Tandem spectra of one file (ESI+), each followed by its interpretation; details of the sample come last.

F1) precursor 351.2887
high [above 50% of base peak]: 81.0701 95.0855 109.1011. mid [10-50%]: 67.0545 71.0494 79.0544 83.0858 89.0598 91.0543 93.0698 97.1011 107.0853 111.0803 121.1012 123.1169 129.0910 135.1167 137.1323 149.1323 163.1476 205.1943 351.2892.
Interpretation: Ion formula C22H39O3+; adduct and structure open. RT = 15.2 min.
Fragment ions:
  67.0545 C5H7+
  71.0494 C4H7O+
  79.0544 C6H7+
  81.0701 C6H9+
  83.0858 C6H11+
  91.0543 C7H7+
  93.0698 C7H9+
  95.0855 C7H11+
  97.1011 C7H13+
  107.0853 C8H11+
  109.1011 C8H13+
  111.0803 C7H11O+
  121.1012 C9H13+
  123.1169 C9H15+
  129.0910 C7H13O2+
  135.1167 C10H15+
  137.1323 C10H17+
  149.1323 C11H17+
  163.1476 C12H19+ loss of C10H20O3
  205.1943 C15H25+ loss of C7H14O3
  351.2892 C22H39O3+ (precursor)

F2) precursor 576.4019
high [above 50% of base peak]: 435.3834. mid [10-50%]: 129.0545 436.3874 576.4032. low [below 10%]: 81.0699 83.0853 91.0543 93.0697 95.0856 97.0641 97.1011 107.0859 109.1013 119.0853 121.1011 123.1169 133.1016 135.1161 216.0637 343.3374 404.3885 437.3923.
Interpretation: Ion C30H59NO7P+, likely [M+H]+ of C30H58NO7P; structure open. RT = 15.0 min.
Fragment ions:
  81.0699 C6H9+
  95.0856 C7H11+
  109.1013 C8H13+
  121.1011 C9H13+
  129.0545 C6H9O3+
  133.1016 C10H13+
  576.4032 C30H59NO7P+ (precursor)

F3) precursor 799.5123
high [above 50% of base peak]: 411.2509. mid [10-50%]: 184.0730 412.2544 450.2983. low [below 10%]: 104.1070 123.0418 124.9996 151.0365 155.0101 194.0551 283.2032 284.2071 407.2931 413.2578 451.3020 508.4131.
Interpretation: Ion formula C48H72NaO8+; adduct and structure open. RT = 15.1 min.
Fragment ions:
  184.0730 C9H12O4+•
  283.2032 C18H28NaO+
  411.2509 C26H35O4+

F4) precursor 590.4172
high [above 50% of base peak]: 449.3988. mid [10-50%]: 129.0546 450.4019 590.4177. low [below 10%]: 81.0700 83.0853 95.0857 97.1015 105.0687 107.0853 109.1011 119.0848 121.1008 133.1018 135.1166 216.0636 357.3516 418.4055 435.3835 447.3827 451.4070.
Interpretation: Ion formula C31H61NO7P+; adduct and structure open. Likely class: Glycerophospholipids. RT = 14.8 min.
Fragment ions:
  95.0857 C7H11+
  109.1011 C8H13+
  121.1008 C9H13+
  129.0546 C6H9O3+
  447.3827 C29H51O3+ loss of C2H10NO4P
  449.3988 C29H53O3+ loss of C2H8NO4P
  590.4177 C31H61NO7P+ (precursor)

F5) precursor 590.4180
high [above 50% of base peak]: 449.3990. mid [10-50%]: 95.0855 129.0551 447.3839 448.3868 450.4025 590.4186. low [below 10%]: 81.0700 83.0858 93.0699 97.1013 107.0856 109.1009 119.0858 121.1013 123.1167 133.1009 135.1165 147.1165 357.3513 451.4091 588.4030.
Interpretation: Ion formula C31H61NO7P+; adduct and structure open. Likely class: Glycerophospholipids. RT = 15.5 min.
Fragment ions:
  81.0700 C6H9+
  93.0699 C7H9+
  95.0855 C7H11+
  97.1013 C7H13+
  107.0856 C8H11+
  109.1009 C8H13+
  121.1013 C9H13+
  129.0551 C6H9O3+
  133.1009 C10H13+
  135.1165 C10H15+
  449.3990 C29H53O3+ loss of C2H8NO4P
  590.4186 C31H61NO7P+ (precursor)

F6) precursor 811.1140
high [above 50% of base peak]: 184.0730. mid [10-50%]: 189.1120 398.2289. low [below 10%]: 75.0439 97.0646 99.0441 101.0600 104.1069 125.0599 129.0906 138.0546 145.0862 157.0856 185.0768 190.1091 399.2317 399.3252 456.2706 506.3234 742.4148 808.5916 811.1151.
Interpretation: Unassigned. RT = 15.6 min

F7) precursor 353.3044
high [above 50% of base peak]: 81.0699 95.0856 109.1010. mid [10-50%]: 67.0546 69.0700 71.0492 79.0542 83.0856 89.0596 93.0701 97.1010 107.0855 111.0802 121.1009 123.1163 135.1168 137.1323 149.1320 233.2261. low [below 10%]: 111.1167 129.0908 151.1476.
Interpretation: Ion formula C22H41O3+; adduct and structure open. RT = 15.2 min.
Fragment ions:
  67.0546 C5H7+
  69.0700 C5H9+
  71.0492 C4H7O+
  79.0542 C6H7+
  81.0699 C6H9+
  83.0856 C6H11+
  93.0701 C7H9+
  95.0856 C7H11+
  97.1010 C7H13+
  107.0855 C8H11+
  109.1010 C8H13+
  111.0802 C7H11O+
  111.1167 C8H15+
  121.1009 C9H13+
  123.1163 C9H15+
  129.0908 C7H13O2+
  135.1168 C10H15+
  137.1323 C10H17+
  149.1320 C11H17+
  151.1476 C11H19+
  233.2261 C17H29+ loss of C5H12O3

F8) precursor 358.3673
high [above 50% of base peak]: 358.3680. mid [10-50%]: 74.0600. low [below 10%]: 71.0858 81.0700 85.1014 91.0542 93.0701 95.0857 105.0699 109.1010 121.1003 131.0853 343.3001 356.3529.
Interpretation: Ion C22H48NO2+, likely [M+H]+ of C22H47NO2; structure open. RT = 15.0 min.
Fragment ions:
  71.0858 C5H11+
  74.0600 C3H8NO+
  81.0700 C6H9+
  85.1014 C6H13+
  93.0701 C7H9+
  95.0857 C7H11+
  109.1010 C8H13+
  121.1003 C9H13+
  358.3680 C22H48NO2+ (precursor)

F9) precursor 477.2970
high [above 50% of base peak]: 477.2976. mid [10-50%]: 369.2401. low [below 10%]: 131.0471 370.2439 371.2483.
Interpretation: Ion C29H42NaO4+, likely [M+Na]+ of C29H42O4; structure open. RT = 15.3 min.
Fragment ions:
  131.0471 C7H8NaO+
  369.2401 C24H33O3+ loss of C5H9NaO
  477.2976 C29H42NaO4+ (precursor)

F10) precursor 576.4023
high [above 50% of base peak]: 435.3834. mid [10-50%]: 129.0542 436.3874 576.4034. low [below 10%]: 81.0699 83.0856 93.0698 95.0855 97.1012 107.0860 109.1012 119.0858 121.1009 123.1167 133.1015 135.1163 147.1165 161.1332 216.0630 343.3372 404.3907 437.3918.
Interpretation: Ion formula C30H59NO7P+; adduct and structure open. Likely class: Glycerophospholipids. RT = 15.1 min.
Fragment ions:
  81.0699 C6H9+
  95.0855 C7H11+
  109.1012 C8H13+
  129.0542 C6H9O3+
  133.1015 C10H13+
  435.3834 C28H51O3+ loss of C2H8NO4P
  576.4034 C30H59NO7P+ (precursor)

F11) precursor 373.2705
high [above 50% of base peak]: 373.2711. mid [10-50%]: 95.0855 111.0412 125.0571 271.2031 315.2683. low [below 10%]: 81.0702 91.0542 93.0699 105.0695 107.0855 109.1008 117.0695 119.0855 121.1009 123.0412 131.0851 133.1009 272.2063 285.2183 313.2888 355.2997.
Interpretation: Ion C22H38NaO3+, likely [M+Na]+ of C22H38O3; structure open. RT = 14.9 min.
Fragment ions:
  81.0702 C6H9+
  91.0542 C7H7+
  93.0699 C7H9+
  95.0855 C7H11+
  105.0695 C8H9+
  107.0855 C8H11+
  109.1008 C8H13+
  111.0412 C4H8NaO2+
  117.0695 C9H9+
  119.0855 C9H11+
  121.1009 C9H13+
  123.0412 C5H8NaO2+
  125.0571 C5H10NaO2+
  131.0851 C10H11+
  133.1009 C10H13+
  271.2031 C17H28NaO+ loss of C5H10O2
  285.2183 C18H30NaO+ loss of C4H8O2
  315.2683 C22H35O+ loss of H3NaO2
  373.2711 C22H38NaO3+ (precursor)

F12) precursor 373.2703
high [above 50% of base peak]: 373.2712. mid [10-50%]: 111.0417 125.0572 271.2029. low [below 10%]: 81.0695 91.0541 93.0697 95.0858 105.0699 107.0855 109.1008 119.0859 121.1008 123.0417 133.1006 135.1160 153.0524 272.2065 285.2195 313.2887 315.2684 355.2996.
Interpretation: Ion C22H38NaO3+, likely [M+Na]+ of C22H38O3; structure open. RT = 14.9 min.
Fragment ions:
  81.0695 C6H9+
  91.0541 C7H7+
  93.0697 C7H9+
  95.0858 C7H11+
  105.0699 C8H9+
  107.0855 C8H11+
  109.1008 C8H13+
  111.0417 C4H8NaO2+
  119.0859 C9H11+
  121.1008 C9H13+
  123.0417 C5H8NaO2+
  125.0572 C5H10NaO2+
  133.1006 C10H13+
  135.1160 C10H15+
  153.0524 C6H10NaO3+
  271.2029 C17H28NaO+ loss of C5H10O2
  285.2195 C20H29O+ loss of C2H9NaO2
  373.2712 C22H38NaO3+ (precursor)

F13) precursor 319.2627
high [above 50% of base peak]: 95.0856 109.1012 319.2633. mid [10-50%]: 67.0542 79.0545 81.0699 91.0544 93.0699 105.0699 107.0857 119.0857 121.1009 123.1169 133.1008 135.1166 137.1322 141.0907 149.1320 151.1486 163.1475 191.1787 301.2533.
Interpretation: Ion formula C21H35O2+; adduct and structure open. RT = 15.3 min.
Fragment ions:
  67.0542 C5H7+
  79.0545 C6H7+
  81.0699 C6H9+
  91.0544 C7H7+
  93.0699 C7H9+
  95.0856 C7H11+
  105.0699 C8H9+
  107.0857 C8H11+
  109.1012 C8H13+
  119.0857 C9H11+
  121.1009 C9H13+ loss of C12H22O2
  123.1169 C9H15+ loss of C12H20O2
  133.1008 C10H13+ loss of C11H22O2
  135.1166 C10H15+ loss of C11H20O2
  137.1322 C10H17+ loss of C11H18O2
  141.0907 C8H13O2+ loss of C13H22
  149.1320 C11H17+ loss of C10H18O2
  163.1475 C12H19+ loss of C9H16O2
  191.1787 C14H23+ loss of C7H12O2
  319.2633 C21H35O2+ (precursor)

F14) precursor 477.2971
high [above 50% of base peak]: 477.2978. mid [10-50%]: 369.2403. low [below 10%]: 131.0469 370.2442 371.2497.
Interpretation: Ion C29H42NaO4+, likely [M+Na]+ of C29H42O4; structure open. RT = 15.3 min.
Fragment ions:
  131.0469 C7H8NaO+
  369.2403 C24H33O3+ loss of C5H9NaO
  477.2978 C29H42NaO4+ (precursor)

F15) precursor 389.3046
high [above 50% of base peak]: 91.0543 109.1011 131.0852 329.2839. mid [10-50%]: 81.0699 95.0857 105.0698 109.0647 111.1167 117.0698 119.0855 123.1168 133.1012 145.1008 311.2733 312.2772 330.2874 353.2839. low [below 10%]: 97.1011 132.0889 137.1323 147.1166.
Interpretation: Ion formula C25H41O3+; adduct and structure open. RT = 15.3 min.
Fragment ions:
  81.0699 C6H9+
  91.0543 C7H7+
  95.0857 C7H11+
  97.1011 C7H13+
  105.0698 C8H9+
  109.0647 C7H9O+
  109.1011 C8H13+
  111.1167 C8H15+
  117.0698 C9H9+
  119.0855 C9H11+
  123.1168 C9H15+
  131.0852 C10H11+
  133.1012 C10H13+
  137.1323 C10H17+
  145.1008 C11H13+
  147.1166 C11H15+
  311.2733 C23H35+ loss of C2H6O3
  329.2839 C23H37O+ loss of C2H4O2
  353.2839 C25H37O+ loss of 2 H2O

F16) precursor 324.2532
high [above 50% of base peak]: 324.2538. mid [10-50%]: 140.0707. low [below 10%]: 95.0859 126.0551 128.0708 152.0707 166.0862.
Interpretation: Ion C19H34NO3+, likely [M+H]+ of C19H33NO3; structure open. Likely class: Pyrrolidines. RT = 15.6 min.
Fragment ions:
  95.0859 C7H11+
  126.0551 C6H8NO2+ loss of C13H26O
  128.0708 C6H10NO2+ loss of C13H24O
  140.0707 C7H10NO2+ loss of C12H24O
  152.0707 C8H10NO2+ loss of C11H24O
  166.0862 C9H12NO2+ loss of C10H22O
  324.2538 C19H34NO3+ (precursor)
Ranked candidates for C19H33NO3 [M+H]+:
  0.15 Melophlin O, CCC(C)CCCCCCCCC(O)=C1C(=O)C(C)N(C)C1=O
  0.12 Melophlin N, CC(C)CCCCCCCCCC(O)=C1C(=O)C(C)N(C)C1=O
  0.09 Melophlin C, CCCCCCCC(C)CCCC(O)=C1C(=O)C(C)N(C)C1=O
  0.06 melophlin B, CCCCCCCCC(C)CCC(O)=C1C(=O)C(C)N(C)C1=O
  0.58 not listed

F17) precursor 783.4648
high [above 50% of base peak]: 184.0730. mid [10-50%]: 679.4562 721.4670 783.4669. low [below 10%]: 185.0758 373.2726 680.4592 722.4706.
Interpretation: Not annotated. RT = 14.8 min

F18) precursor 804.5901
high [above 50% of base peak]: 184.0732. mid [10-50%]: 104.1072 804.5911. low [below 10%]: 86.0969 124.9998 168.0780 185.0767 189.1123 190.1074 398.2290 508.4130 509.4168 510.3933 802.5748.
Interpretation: Formula only (level 4): ion C47H83NO7P+; adduct uncertain. RT = 15.7 min.
Fragment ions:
  104.1072 C5H14NO+
  184.0732 C5H15NO4P+
  508.4130 C34H54NO2+
  804.5911 C47H83NO7P+ (precursor)

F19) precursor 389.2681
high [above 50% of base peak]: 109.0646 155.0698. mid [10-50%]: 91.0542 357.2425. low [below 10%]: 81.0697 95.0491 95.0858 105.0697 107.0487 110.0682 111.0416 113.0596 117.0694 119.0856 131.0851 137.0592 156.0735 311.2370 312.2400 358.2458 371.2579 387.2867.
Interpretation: Ion formula C24H37O4+; adduct and structure open. RT = 15.0 min.
Fragment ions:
  91.0542 C7H7+
  95.0491 C6H7O+
  105.0697 C8H9+
  109.0646 C7H9O+
  113.0596 C6H9O2+
  131.0851 C10H11+
  137.0592 C8H9O2+
  155.0698 C8H11O3+
  311.2370 C22H31O+ loss of C2H6O3
  357.2425 C23H33O3+ loss of CH4O

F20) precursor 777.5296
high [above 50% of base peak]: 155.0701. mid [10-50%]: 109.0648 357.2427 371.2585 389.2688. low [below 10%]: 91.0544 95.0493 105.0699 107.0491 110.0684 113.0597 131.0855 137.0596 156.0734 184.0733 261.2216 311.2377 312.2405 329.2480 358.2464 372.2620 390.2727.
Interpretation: Ion formula C48H73O8+; adduct and structure open. This ion alone may not settle the call. RT = 15.1 min.
Fragment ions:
  91.0544 C7H7+
  109.0648 C7H9O+
  113.0597 C6H9O2+
  155.0701 C8H11O3+

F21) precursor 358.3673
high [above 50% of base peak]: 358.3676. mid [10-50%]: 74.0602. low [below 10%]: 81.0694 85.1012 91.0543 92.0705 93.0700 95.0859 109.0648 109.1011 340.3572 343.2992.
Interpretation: Ion C22H48NO2+, likely [M+H]+ of C22H47NO2; structure open. RT = 15.0 min.
Fragment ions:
  74.0602 C3H8NO+
  81.0694 C6H9+
  85.1012 C6H13+
  92.0705 C3H10NO2+
  93.0700 C7H9+
  95.0859 C7H11+
  109.1011 C8H13+
  340.3572 C22H46NO+ loss of H2O
  358.3676 C22H48NO2+ (precursor)

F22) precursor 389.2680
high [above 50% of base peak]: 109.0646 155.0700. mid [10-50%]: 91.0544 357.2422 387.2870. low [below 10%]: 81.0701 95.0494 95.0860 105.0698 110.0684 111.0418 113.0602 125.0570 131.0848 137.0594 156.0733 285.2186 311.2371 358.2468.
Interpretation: Ion C24H37O4+, likely [M+H]+ of C24H36O4; structure open. RT = 15.2 min.
Fragment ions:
  81.0701 C6H9+
  91.0544 C7H7+
  95.0494 C6H7O+
  95.0860 C7H11+
  105.0698 C8H9+
  109.0646 C7H9O+
  113.0602 C6H9O2+
  131.0848 C10H11+
  137.0594 C8H9O2+
  155.0700 C8H11O3+
  357.2422 C23H33O3+ loss of CH4O

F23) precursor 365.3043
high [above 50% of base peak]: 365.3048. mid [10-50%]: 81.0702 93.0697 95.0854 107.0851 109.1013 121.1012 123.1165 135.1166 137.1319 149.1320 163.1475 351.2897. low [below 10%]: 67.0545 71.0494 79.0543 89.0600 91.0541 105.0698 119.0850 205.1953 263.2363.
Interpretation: Ion formula C23H41O3+; adduct and structure open. RT = 14.9 min.
Fragment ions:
  67.0545 C5H7+
  71.0494 C4H7O+
  79.0543 C6H7+
  81.0702 C6H9+
  91.0541 C7H7+
  93.0697 C7H9+
  95.0854 C7H11+
  105.0698 C8H9+
  107.0851 C8H11+
  109.1013 C8H13+
  119.0850 C9H11+
  121.1012 C9H13+
  123.1165 C9H15+
  135.1166 C10H15+
  137.1319 C10H17+
  149.1320 C11H17+
  163.1475 C12H19+
  205.1953 C15H25+ loss of C8H16O3
  263.2363 C18H31O+ loss of C5H10O2
  365.3048 C23H41O3+ (precursor)

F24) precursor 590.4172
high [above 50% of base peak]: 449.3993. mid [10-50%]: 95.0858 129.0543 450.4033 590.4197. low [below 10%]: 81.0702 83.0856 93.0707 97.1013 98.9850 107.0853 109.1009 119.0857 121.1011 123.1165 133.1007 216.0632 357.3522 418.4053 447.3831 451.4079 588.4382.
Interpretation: Ion C31H61NO7P+, likely [M+H]+ of C31H60NO7P; structure open. Likely class: Glycerophospholipids. RT = 15.7 min.
Fragment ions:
  81.0702 C6H9+
  83.0856 C6H11+
  95.0858 C7H11+
  97.1013 C7H13+
  109.1009 C8H13+
  119.0857 C9H11+
  121.1011 C9H13+
  129.0543 C6H9O3+
  133.1007 C10H13+
  447.3831 C29H51O3+ loss of C2H10NO4P
  590.4197 C31H61NO7P+ (precursor)

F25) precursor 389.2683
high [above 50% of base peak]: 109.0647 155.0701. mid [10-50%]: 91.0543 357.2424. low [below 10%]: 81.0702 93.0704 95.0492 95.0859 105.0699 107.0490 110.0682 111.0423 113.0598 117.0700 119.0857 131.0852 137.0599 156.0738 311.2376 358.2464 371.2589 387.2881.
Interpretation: Ion formula C24H37O4+; adduct and structure open. RT = 15.1 min.
Fragment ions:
  91.0543 C7H7+
  95.0492 C6H7O+
  105.0699 C8H9+
  109.0647 C7H9O+
  113.0598 C6H9O2+
  131.0852 C10H11+
  155.0701 C8H11O3+
  357.2424 C23H33O3+ loss of CH4O

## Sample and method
Organism or sample type: Discodermia (sponge)
Preparation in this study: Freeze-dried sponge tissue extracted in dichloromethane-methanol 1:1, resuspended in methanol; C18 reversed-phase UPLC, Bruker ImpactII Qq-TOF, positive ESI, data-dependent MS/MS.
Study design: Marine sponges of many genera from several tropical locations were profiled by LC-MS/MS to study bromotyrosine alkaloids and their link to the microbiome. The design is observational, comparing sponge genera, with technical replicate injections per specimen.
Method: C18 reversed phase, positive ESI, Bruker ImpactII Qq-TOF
Setting: Solomon Islands
Extract: dichloromethane-methanol (1:1)
Material: frozen sponge tissue
Project: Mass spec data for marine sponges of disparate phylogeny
Tags: Marine sponge, Natural products
Accession: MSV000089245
